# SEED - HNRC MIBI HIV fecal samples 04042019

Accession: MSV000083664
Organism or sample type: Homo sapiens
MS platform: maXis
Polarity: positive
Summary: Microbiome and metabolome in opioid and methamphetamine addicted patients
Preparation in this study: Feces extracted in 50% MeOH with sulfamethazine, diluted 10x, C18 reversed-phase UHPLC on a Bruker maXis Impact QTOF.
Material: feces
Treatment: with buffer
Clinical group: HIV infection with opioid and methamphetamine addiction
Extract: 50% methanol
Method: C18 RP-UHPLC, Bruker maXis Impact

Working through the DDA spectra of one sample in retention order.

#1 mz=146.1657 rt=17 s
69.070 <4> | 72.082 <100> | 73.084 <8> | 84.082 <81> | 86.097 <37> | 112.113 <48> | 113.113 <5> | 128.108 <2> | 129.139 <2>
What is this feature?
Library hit: spermidine; C7H19N3; [M+H]+; NCCCCNCCCN. (Organic nitrogen compounds / Organonitrogen compounds).
Peak assignments: 72.082 = C4H10N+; 129.139 = C7H17N2+

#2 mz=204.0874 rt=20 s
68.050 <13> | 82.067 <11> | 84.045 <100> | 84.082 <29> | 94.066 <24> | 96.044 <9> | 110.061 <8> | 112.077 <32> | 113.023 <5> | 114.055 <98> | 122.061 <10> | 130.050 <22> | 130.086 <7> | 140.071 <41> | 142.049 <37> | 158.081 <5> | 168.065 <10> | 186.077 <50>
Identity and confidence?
The ion is C8H14NO5+. Likely class: Carboxylic acids and derivatives. Estimated probability 1.00.
Peak assignments: 68.050 = C4H6N+; 82.067 = C5H8N+; 84.045 = C4H6NO+; 84.082 = C5H10N+; 94.066 = C6H8N+; 96.044 = C5H6NO+; 110.061 = C6H8NO+; 112.077 = C6H10NO+; 113.023 = C5H5O3+; 114.055 = C5H8NO2+; 122.061 = C7H8NO+; 130.050 = C5H8NO3+; 130.086 = C6H12NO2+; 140.071 = C7H10NO2+; 142.049 = C6H8NO3+; 158.081 = C7H12NO3+; 168.065 = C8H10NO3+; 186.077 = C8H12NO4+

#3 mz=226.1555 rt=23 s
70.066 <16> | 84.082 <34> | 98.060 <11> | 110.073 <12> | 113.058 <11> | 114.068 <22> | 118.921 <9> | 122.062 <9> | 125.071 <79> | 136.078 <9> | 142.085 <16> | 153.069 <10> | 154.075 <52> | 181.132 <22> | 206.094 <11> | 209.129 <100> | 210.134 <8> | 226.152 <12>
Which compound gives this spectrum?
Likely formula C11H19N3O2 ([M+H]+, ion C11H20N3O2+). Likely class: Carboxylic acids and derivatives. Estimated probability 0.78.
Peak assignments: 70.066 = C4H8N+; 84.082 = C5H10N+; 98.060 = C5H8NO+; 110.073 = C5H8N3+; 114.068 = C4H8N3O+; 125.071 = C6H9N2O+; 136.078 = C8H10NO+; 209.129 = C11H17N2O2+
Ranked candidates for C11H19N3O2 [M+H]+: NCCCCC1NC(=O)C2CCCN2C1=O: 30%; not listed: 70%
